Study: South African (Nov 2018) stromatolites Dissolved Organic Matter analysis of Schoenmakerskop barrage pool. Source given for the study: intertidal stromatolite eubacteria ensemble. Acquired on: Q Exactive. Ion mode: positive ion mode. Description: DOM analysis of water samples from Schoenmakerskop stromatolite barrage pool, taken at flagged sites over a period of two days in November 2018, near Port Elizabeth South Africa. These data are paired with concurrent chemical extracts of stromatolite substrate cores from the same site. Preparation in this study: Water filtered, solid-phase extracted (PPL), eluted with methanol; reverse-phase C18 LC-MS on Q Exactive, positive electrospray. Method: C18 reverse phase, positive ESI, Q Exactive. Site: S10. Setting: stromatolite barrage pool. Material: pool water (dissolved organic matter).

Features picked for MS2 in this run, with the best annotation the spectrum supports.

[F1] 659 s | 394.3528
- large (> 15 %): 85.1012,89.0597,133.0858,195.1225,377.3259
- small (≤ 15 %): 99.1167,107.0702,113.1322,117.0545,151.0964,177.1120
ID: Ion C21H48NO5+, likely [M+NH4]+ of C21H44O5; structure open. Class: Organooxygen compounds. Estimated probability 0.97.
Chance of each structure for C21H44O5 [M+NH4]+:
  2-[2-[2-(2-tridecoxyethoxy)ethoxy]ethoxy]ethanol, CCCCCCCCCCCCCOCCOCCOCCOCCO: 0.13
  2-[2-[2-(2-tridecan-7-yloxyethoxy)ethoxy]ethoxy]ethanol, CCCCCCC(CCCCCC)OCCOCCOCCOCCO: 0.06
  CCCCCCCCCCCC(C)OCCOCCOCCOCCO (in silico): 0.04
  other: 0.77
Peak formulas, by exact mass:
  m/z 85.1012 C6H13+
  m/z 107.0702 C4H11O3+
  m/z 151.0964 C6H15O4+
  m/z 195.1225 C8H19O5+
  m/z 377.3259 C21H45O5+ loss of NH3

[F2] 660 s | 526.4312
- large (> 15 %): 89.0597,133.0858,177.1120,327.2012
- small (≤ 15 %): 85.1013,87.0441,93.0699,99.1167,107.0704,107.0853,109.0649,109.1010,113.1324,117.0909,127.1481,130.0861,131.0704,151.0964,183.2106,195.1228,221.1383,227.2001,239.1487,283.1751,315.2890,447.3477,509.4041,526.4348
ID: Ion C27H60NO8+, likely [M+NH4]+ of C27H56O8; structure open. Class: Organooxygen compounds. Estimated probability 0.98.
Chance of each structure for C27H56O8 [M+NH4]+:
  CCCCCCCCCCCCCOCCOCCOCCOCCOCCOCCOCCO: 0.19
  CCCCCCCCCCCC(C)OCCOCCOCCOCCOCCOCCOCCO (in silico): 0.10
  other: 0.71
Peak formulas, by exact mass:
  m/z 85.1013 C6H13+
  m/z 239.1487 C10H23O6+
  m/z 283.1751 C12H27O7+
  m/z 327.2012 C14H31O8+
  m/z 509.4041 C27H57O8+ loss of NH3
  m/z 526.4348 C27H60NO8+ precursor

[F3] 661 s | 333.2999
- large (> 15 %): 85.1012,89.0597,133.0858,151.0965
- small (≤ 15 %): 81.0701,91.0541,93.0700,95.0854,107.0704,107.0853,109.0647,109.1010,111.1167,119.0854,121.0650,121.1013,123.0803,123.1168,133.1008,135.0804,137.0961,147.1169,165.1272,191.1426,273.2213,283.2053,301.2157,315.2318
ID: Ion C19H41O4+, likely [M+H]+ of C19H40O4; structure open. Class: Organooxygen compounds. Estimated probability 0.96.
Chance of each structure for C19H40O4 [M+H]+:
  2-[2-(2-tridecoxyethoxy)ethoxy]ethanol, CCCCCCCCCCCCCOCCOCCOCCO: 0.51
  other: 0.49
Peak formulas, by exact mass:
  m/z 81.0701 C6H9+
  m/z 85.1012 C6H13+
  m/z 91.0541 C7H7+
  m/z 93.0700 C7H9+
  m/z 95.0854 C7H11+
  m/z 107.0704 C4H11O3+
  m/z 107.0853 C8H11+
  m/z 109.0647 C7H9O+
  m/z 109.1010 C8H13+
  m/z 119.0854 C9H11+
  m/z 123.0803 C8H11O+
  m/z 123.1168 C9H15+
  m/z 137.0961 C9H13O+
  m/z 151.0965 C6H15O4+
  m/z 165.1272 C11H17O+

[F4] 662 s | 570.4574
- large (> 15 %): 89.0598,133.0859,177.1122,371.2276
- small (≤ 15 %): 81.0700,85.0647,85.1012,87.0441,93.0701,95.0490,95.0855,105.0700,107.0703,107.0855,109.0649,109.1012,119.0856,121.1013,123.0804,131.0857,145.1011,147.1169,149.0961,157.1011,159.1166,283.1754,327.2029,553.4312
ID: Ion C29H64NO9+, likely [M+NH4]+ of C29H60O9; structure open. Class: Organooxygen compounds. Estimated probability 0.94.
Chance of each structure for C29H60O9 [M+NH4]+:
  CCCCCCCCCCCCCOCCOCCOCCOCCOCCOCCOCCOCCO: 0.30
  CC(C)CCCCCCCCCCOCCOCCOCCOCCOCCOCCOCCOCCO: 0.07
  other: 0.63
Peak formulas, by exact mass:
  m/z 85.1012 C6H13+
  m/z 87.0441 C4H7O2+
  m/z 89.0598 C4H9O2+
  m/z 95.0855 C7H11+
  m/z 107.0855 C8H11+
  m/z 119.0856 C9H11+
  m/z 133.0859 C6H13O3+
  m/z 177.1122 C8H17O4+
  m/z 371.2276 C16H35O9+

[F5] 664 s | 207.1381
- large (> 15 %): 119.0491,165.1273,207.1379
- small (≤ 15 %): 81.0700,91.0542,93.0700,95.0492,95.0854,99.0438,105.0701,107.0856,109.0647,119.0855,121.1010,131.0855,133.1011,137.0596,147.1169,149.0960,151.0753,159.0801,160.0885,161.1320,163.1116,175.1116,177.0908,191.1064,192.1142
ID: The ion is C13H19O2+. Estimated probability 1.00.
Peak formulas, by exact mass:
  m/z 91.0542 C7H7+
  m/z 95.0492 C6H7O+
  m/z 105.0701 C8H9+
  m/z 107.0856 C8H11+
  m/z 109.0647 C7H9O+ loss of C6H10O
  m/z 119.0491 C8H7O+ loss of C5H12O
  m/z 119.0855 C9H11+ loss of C4H8O2
  m/z 133.1011 C10H13+ loss of C3H6O2
  m/z 137.0596 C8H9O2+ loss of C5H10
  m/z 147.1169 C11H15+ loss of C2H4O2
  m/z 149.0960 C10H13O+ loss of C3H6O
  m/z 151.0753 C9H11O2+ loss of C4H8
  m/z 159.0801 C11H11O+ loss of C2H8O
  m/z 165.1273 C11H17O+ loss of C2H2O
  m/z 177.0908 C11H13O2+ loss of C2H6
  m/z 191.1064 C12H15O2+ loss of CH4
  m/z 207.1379 C13H19O2+ precursor

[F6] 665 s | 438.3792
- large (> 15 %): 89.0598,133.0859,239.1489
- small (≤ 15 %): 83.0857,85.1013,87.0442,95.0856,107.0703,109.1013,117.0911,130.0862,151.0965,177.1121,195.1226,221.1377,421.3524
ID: Ion C23H52NO6+, likely [M+NH4]+ of C23H48O6; structure open. Class: Organooxygen compounds. Estimated probability 0.95.
Chance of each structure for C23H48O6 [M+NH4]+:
  2-[2-[2-[2-(2-tridecoxyethoxy)ethoxy]ethoxy]ethoxy]ethanol, CCCCCCCCCCCCCOCCOCCOCCOCCOCCO: 0.22
  CCCCCCCCCCCC(C)OCCOCCOCCOCCOCCO (in silico): 0.05
  other: 0.73
Peak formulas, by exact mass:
  m/z 85.1013 C6H13+
  m/z 151.0965 C6H15O4+
  m/z 195.1226 C8H19O5+
  m/z 239.1489 C10H23O6+
  m/z 421.3524 C23H49O6+ loss of NH3

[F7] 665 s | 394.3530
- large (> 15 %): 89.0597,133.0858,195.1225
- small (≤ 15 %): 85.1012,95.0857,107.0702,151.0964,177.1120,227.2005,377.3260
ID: Ion C21H48NO5+, likely [M+NH4]+ of C21H44O5; structure open. Class: Organooxygen compounds. Estimated probability 0.98.
Chance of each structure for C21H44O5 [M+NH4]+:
  2-[2-[2-(2-tridecoxyethoxy)ethoxy]ethoxy]ethanol, CCCCCCCCCCCCCOCCOCCOCCOCCO: 0.13
  2-[2-[2-(2-tridecan-7-yloxyethoxy)ethoxy]ethoxy]ethanol, CCCCCCC(CCCCCC)OCCOCCOCCOCCO: 0.06
  CCCCCCCCCCCC(C)OCCOCCOCCOCCO (in silico): 0.04
  other: 0.77
Peak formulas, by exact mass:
  m/z 85.1012 C6H13+
  m/z 107.0702 C4H11O3+
  m/z 151.0964 C6H15O4+
  m/z 195.1225 C8H19O5+
  m/z 377.3260 C21H45O5+ loss of NH3

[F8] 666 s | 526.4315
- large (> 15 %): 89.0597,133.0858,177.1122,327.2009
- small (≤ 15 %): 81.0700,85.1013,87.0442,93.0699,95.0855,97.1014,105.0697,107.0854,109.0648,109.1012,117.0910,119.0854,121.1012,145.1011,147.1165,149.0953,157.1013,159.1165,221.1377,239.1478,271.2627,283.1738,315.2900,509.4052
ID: Ion C27H60NO8+, likely [M+NH4]+ of C27H56O8; structure open. Class: Organooxygen compounds. Estimated probability 0.94.
Chance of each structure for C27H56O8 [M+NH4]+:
  CCCCCCCCCCCCCOCCOCCOCCOCCOCCOCCOCCO: 0.19
  CCCCCCCCCCCC(C)OCCOCCOCCOCCOCCOCCOCCO (in silico): 0.10
  other: 0.71
Peak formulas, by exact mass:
  m/z 81.0700 C6H9+
  m/z 85.1013 C6H13+
  m/z 93.0699 C7H9+
  m/z 95.0855 C7H11+
  m/z 105.0697 C8H9+
  m/z 107.0854 C8H11+
  m/z 119.0854 C9H11+
  m/z 271.2627 C17H35O2+
  m/z 327.2009 C14H31O8+
  m/z 509.4052 C27H57O8+ loss of NH3

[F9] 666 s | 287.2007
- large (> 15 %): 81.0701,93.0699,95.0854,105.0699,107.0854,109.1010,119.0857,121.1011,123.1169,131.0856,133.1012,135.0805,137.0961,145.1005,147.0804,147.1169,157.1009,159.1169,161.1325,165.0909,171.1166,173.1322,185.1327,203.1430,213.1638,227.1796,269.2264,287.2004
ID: The ion is C19H27O2+. May be an in-source fragment. Estimated probability 1.00.
Peak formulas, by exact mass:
  m/z 81.0701 C6H9+
  m/z 93.0699 C7H9+
  m/z 95.0854 C7H11+
  m/z 105.0699 C8H9+
  m/z 107.0854 C8H11+
  m/z 109.1010 C8H13+
  m/z 119.0857 C9H11+
  m/z 123.1169 C9H15+
  m/z 131.0856 C10H11+
  m/z 133.1012 C10H13+
  m/z 135.0805 C9H11O+
  m/z 137.0961 C9H13O+
  m/z 145.1005 C11H13+
  m/z 147.0804 C10H11O+
  m/z 147.1169 C11H15+
  m/z 157.1009 C12H13+
  m/z 159.1169 C12H15+
  m/z 161.1325 C12H17+
  m/z 165.0909 C10H13O2+
  m/z 171.1166 C13H15+
  m/z 173.1322 C13H17+
  m/z 185.1327 C14H17+
  m/z 203.1430 C14H19O+ loss of C5H8O
  m/z 213.1638 C16H21+ loss of C3H6O2
  m/z 227.1796 C17H23+ loss of C2H4O2
  m/z 287.2004 C19H27O2+ precursor

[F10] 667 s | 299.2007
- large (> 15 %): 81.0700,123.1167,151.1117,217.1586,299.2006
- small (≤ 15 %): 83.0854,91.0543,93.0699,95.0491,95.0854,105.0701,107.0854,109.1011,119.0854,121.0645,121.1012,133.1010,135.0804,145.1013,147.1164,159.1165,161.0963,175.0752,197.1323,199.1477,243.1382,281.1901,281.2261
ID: The ion is C20H27O2+. Class: Prenol lipids. Estimated probability 0.99.
Peak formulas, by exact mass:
  m/z 81.0700 C6H9+
  m/z 95.0491 C6H7O+
  m/z 95.0854 C7H11+
  m/z 109.1011 C8H13+
  m/z 123.1167 C9H15+
  m/z 135.0804 C9H11O+
  m/z 151.1117 C10H15O+
  m/z 161.0963 C11H13O+
  m/z 217.1586 C15H21O+ loss of C5H6O
  m/z 299.2006 C20H27O2+ precursor

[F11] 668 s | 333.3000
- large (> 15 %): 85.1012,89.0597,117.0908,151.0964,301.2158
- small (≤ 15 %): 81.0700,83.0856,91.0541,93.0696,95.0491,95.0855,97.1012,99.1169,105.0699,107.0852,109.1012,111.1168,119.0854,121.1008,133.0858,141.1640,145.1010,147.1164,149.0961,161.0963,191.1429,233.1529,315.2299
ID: Ion C19H41O4+, likely [M+H]+ of C19H40O4; structure open. Estimated probability 0.94.
Chance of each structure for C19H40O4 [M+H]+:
  1-[1-(1-decoxypropan-2-yloxy)propan-2-yloxy]propan-2-ol, CCCCCCCCCCOCC(C)OCC(C)OCC(C)O: 0.26
  2-[2-(2-tridecoxyethoxy)ethoxy]ethanol, CCCCCCCCCCCCCOCCOCCOCCO: 0.11
  CC(CO)OCC(C)OCC(C)OC(C)(C)C(C)CC(C)(C)C: 0.03
  other: 0.60
Peak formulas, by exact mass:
  m/z 81.0700 C6H9+
  m/z 83.0856 C6H11+
  m/z 85.1012 C6H13+
  m/z 91.0541 C7H7+
  m/z 93.0696 C7H9+
  m/z 95.0491 C6H7O+
  m/z 95.0855 C7H11+
  m/z 97.1012 C7H13+
  m/z 99.1169 C7H15+
  m/z 107.0852 C8H11+
  m/z 109.1012 C8H13+
  m/z 111.1168 C8H15+
  m/z 117.0908 C6H13O2+
  m/z 119.0854 C9H11+
  m/z 141.1640 C10H21+
  m/z 147.1164 C11H15+
  m/z 151.0964 C6H15O4+

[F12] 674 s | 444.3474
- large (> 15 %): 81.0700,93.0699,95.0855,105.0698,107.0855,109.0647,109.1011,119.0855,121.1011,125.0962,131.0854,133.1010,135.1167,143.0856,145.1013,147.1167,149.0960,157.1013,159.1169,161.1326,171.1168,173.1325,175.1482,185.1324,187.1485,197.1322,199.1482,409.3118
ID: Ion C28H46NO3+, likely [M+NH4]+ of C28H42O3; structure open. Estimated probability 0.94.
Peak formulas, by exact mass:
  m/z 81.0700 C6H9+
  m/z 93.0699 C7H9+
  m/z 95.0855 C7H11+
  m/z 105.0698 C8H9+
  m/z 107.0855 C8H11+
  m/z 109.0647 C7H9O+
  m/z 109.1011 C8H13+
  m/z 119.0855 C9H11+
  m/z 125.0962 C8H13O+
  m/z 131.0854 C10H11+
  m/z 133.1010 C10H13+
  m/z 135.1167 C10H15+
  m/z 143.0856 C11H11+
  m/z 145.1013 C11H13+
  m/z 147.1167 C11H15+
  m/z 149.0960 C10H13O+
  m/z 157.1013 C12H13+
  m/z 159.1169 C12H15+
  m/z 161.1326 C12H17+
  m/z 171.1168 C13H15+
  m/z 173.1325 C13H17+
  m/z 175.1482 C13H19+
  m/z 185.1324 C14H17+
  m/z 187.1485 C14H19+
  m/z 197.1322 C15H17+
  m/z 199.1482 C15H19+

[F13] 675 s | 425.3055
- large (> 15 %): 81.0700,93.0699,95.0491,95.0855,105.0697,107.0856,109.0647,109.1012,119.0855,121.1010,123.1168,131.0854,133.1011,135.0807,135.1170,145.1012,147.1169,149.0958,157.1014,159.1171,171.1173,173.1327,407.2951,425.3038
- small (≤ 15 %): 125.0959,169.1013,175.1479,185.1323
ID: The ion is C28H41O3+. Estimated probability 1.00.
Peak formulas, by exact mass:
  m/z 81.0700 C6H9+
  m/z 93.0699 C7H9+
  m/z 95.0491 C6H7O+
  m/z 95.0855 C7H11+
  m/z 105.0697 C8H9+
  m/z 107.0856 C8H11+
  m/z 109.0647 C7H9O+
  m/z 109.1012 C8H13+
  m/z 119.0855 C9H11+
  m/z 123.1168 C9H15+
  m/z 125.0959 C8H13O+
  m/z 131.0854 C10H11+
  m/z 133.1011 C10H13+
  m/z 135.0807 C9H11O+
  m/z 135.1170 C10H15+
  m/z 145.1012 C11H13+
  m/z 147.1169 C11H15+
  m/z 149.0958 C10H13O+
  m/z 157.1014 C12H13+
  m/z 159.1171 C12H15+
  m/z 169.1013 C13H13+
  m/z 171.1173 C13H15+
  m/z 173.1327 C13H17+
  m/z 175.1479 C13H19+
  m/z 185.1323 C14H17+
  m/z 407.2951 C28H39O2+ loss of H2O
  m/z 425.3038 C28H41O3+ precursor

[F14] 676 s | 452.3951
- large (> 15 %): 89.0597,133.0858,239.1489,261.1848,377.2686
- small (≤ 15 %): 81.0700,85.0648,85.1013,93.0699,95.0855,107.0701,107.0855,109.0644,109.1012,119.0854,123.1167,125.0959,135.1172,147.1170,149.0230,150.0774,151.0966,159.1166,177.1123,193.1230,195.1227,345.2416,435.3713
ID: Ion C24H54NO6+, likely [M+NH4]+ of C24H50O6; structure open. Class: Organooxygen compounds. Estimated probability 0.92.
Chance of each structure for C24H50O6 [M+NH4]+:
  CCCCCCCCCCCCCCOCCOCCOCCOCCOCCO: 0.30
  CCCCCCCCCCCCC(C)OCCOCCOCCOCCOCCO (in silico): 0.06
  CCCCCCCCCCCC(CC)OCCOCCOCCOCCOCCO (in silico): 0.03
  other: 0.61
Peak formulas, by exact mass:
  m/z 85.0648 C5H9O+
  m/z 85.1013 C6H13+
  m/z 95.0855 C7H11+
  m/z 107.0855 C8H11+
  m/z 109.1012 C8H13+
  m/z 119.0854 C9H11+
  m/z 151.0966 C6H15O4+
  m/z 193.1230 C12H17O2+
  m/z 195.1227 C8H19O5+
  m/z 239.1489 C10H23O6+

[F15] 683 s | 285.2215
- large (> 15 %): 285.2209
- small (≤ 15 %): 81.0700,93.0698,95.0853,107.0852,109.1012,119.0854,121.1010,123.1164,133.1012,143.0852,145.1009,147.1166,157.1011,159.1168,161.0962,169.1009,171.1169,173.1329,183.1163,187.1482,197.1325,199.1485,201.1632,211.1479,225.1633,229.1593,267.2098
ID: The ion is C20H29O+. Estimated probability 1.00.
Peak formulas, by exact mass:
  m/z 81.0700 C6H9+
  m/z 93.0698 C7H9+
  m/z 95.0853 C7H11+
  m/z 107.0852 C8H11+
  m/z 109.1012 C8H13+
  m/z 119.0854 C9H11+
  m/z 123.1164 C9H15+
  m/z 133.1012 C10H13+
  m/z 143.0852 C11H11+
  m/z 145.1009 C11H13+
  m/z 147.1166 C11H15+
  m/z 157.1011 C12H13+
  m/z 159.1168 C12H15+
  m/z 161.0962 C11H13O+
  m/z 169.1009 C13H13+
  m/z 171.1169 C13H15+
  m/z 173.1329 C13H17+
  m/z 183.1163 C14H15+
  m/z 187.1482 C14H19+ loss of C6H10O
  m/z 197.1325 C15H17+ loss of C5H12O
  m/z 199.1485 C15H19+ loss of C5H10O
  m/z 201.1632 C15H21+ loss of C5H8O
  m/z 211.1479 C16H19+ loss of C4H10O
  m/z 225.1633 C17H21+ loss of C3H8O
  m/z 229.1593 C16H21O+ loss of C4H8
  m/z 267.2098 C20H27+ loss of H2O
  m/z 285.2209 C20H29O+ precursor

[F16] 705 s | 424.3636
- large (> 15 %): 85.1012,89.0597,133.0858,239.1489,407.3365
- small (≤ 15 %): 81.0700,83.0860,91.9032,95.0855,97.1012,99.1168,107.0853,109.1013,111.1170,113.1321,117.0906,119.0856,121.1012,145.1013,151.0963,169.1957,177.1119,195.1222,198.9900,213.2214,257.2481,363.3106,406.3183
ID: Laureth-5, CCCCCCCCCCCCOCCOCCOCCOCCOCCO or a close isomer (C22H46O6, [M+NH4]+). Class: Organooxygen compounds. Estimated probability 0.94.
Chance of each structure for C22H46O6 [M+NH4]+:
  Laureth-5, CCCCCCCCCCCCOCCOCCOCCOCCOCCO: 0.41
  other: 0.59
Peak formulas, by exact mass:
  m/z 85.1012 C6H13+
  m/z 95.0855 C7H11+
  m/z 107.0853 C8H11+
  m/z 151.0963 C6H15O4+
  m/z 195.1222 C8H19O5+
  m/z 239.1489 C10H23O6+
  m/z 407.3365 C22H47O6+ loss of NH3

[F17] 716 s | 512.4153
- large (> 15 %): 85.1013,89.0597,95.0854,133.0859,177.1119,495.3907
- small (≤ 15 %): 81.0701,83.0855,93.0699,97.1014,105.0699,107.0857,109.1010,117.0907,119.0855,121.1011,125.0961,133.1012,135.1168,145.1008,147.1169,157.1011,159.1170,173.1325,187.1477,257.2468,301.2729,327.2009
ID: Ion C26H58NO8+, likely [M+NH4]+ of C26H54O8; structure open. Class: Organooxygen compounds. Estimated probability 0.91.
Chance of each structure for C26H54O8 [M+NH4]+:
  Dodecylheptaglycol, CCCCCCCCCCCCOCCOCCOCCOCCOCCOCCOCCO: 0.30
  other: 0.70
Peak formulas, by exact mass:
  m/z 81.0701 C6H9+
  m/z 83.0855 C6H11+
  m/z 85.1013 C6H13+
  m/z 89.0597 C4H9O2+
  m/z 93.0699 C7H9+
  m/z 95.0854 C7H11+
  m/z 97.1014 C7H13+
  m/z 105.0699 C8H9+
  m/z 107.0857 C8H11+
  m/z 109.1010 C8H13+
  m/z 117.0907 C6H13O2+
  m/z 119.0855 C9H11+
  m/z 125.0961 C8H13O+
  m/z 133.0859 C6H13O3+
  m/z 133.1012 C10H13+
  m/z 135.1168 C10H15+
  m/z 145.1008 C11H13+
  m/z 147.1169 C11H15+
  m/z 157.1011 C12H13+
  m/z 159.1170 C12H15+
  m/z 173.1325 C13H17+
  m/z 177.1119 C8H17O4+
  m/z 187.1477 C14H19+
  m/z 257.2468 C16H33O2+
  m/z 327.2009 C14H31O8+

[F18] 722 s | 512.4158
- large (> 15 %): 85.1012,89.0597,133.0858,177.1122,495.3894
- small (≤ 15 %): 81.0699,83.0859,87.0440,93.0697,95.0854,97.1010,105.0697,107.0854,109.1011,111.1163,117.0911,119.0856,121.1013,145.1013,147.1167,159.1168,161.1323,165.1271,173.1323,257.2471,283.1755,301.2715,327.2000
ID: The ion is C26H58NO8+. Class: Organooxygen compounds. Estimated probability 0.99.
Peak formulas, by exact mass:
  m/z 81.0699 C6H9+
  m/z 83.0859 C6H11+
  m/z 85.1012 C6H13+
  m/z 87.0440 C4H7O2+
  m/z 89.0597 C4H9O2+
  m/z 93.0697 C7H9+
  m/z 95.0854 C7H11+
  m/z 97.1010 C7H13+
  m/z 105.0697 C8H9+
  m/z 107.0854 C8H11+
  m/z 109.1011 C8H13+
  m/z 111.1163 C8H15+
  m/z 117.0911 C6H13O2+
  m/z 119.0856 C9H11+
  m/z 133.0858 C6H13O3+
  m/z 145.1013 C11H13+
  m/z 147.1167 C11H15+
  m/z 159.1168 C12H15+
  m/z 161.1323 C12H17+
  m/z 173.1323 C13H17+
  m/z 177.1122 C8H17O4+
  m/z 257.2471 C16H33O2+
  m/z 283.1755 C12H27O7+
  m/z 495.3894 C26H55O8+ loss of NH3

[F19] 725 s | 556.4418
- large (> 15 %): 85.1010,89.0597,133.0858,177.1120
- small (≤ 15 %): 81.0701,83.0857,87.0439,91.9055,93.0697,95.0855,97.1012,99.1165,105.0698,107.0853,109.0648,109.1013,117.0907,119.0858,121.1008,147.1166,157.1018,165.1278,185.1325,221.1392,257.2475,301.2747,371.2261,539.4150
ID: The ion is C28H62NO9+. Class: Organooxygen compounds. Estimated probability 1.00.
Peak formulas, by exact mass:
  m/z 81.0701 C6H9+
  m/z 83.0857 C6H11+
  m/z 85.1010 C6H13+
  m/z 87.0439 C4H7O2+
  m/z 89.0597 C4H9O2+
  m/z 93.0697 C7H9+
  m/z 95.0855 C7H11+
  m/z 97.1012 C7H13+
  m/z 105.0698 C8H9+
  m/z 107.0853 C8H11+
  m/z 109.1013 C8H13+
  m/z 117.0907 C6H13O2+
  m/z 119.0858 C9H11+
  m/z 133.0858 C6H13O3+
  m/z 147.1166 C11H15+
  m/z 165.1278 C11H17O+
  m/z 177.1120 C8H17O4+
  m/z 257.2475 C16H33O2+
  m/z 539.4150 C28H59O9+ loss of NH3

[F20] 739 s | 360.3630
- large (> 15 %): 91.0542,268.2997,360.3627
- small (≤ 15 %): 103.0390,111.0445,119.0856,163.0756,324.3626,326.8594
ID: Cetalkonium, CCCCCCCCCCCCCCCC[N+](C)(C)Cc1ccccc1 or a close isomer (C25H46N, [M]+). Class: Benzene and substituted derivatives. Estimated probability 0.94.
Chance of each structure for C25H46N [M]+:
  Cetalkonium, CCCCCCCCCCCCCCCC[N+](C)(C)Cc1ccccc1: 0.94
  other: 0.06
Peak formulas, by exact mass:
  m/z 91.0542 C7H7+
  m/z 119.0856 C9H11+
  m/z 268.2997 C18H38N+ loss of C7H8
  m/z 360.3627 C25H46N+ precursor

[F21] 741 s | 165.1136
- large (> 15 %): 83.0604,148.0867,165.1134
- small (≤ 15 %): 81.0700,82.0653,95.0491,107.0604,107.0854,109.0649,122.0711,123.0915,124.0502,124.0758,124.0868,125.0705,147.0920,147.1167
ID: The ion is C8H13N4+. Estimated probability 1.00.
Peak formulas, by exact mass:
  m/z 83.0604 C4H7N2+ loss of C4H6N2
  m/z 107.0604 C6H7N2+ loss of C2H6N2
  m/z 123.0915 C7H11N2+ loss of CH2N2
  m/z 124.0868 C6H10N3+ loss of C2H3N
  m/z 148.0867 C8H10N3+ loss of NH3
  m/z 165.1134 C8H13N4+ precursor

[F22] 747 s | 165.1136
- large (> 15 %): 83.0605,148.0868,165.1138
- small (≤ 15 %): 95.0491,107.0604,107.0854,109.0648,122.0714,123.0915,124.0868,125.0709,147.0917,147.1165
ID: The ion is C8H13N4+. Estimated probability 1.00.
Peak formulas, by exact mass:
  m/z 83.0605 C4H7N2+ loss of C4H6N2
  m/z 107.0604 C6H7N2+ loss of C2H6N2
  m/z 123.0915 C7H11N2+ loss of CH2N2
  m/z 124.0868 C6H10N3+ loss of C2H3N
  m/z 148.0868 C8H10N3+ loss of NH3
  m/z 165.1138 C8H13N4+ precursor
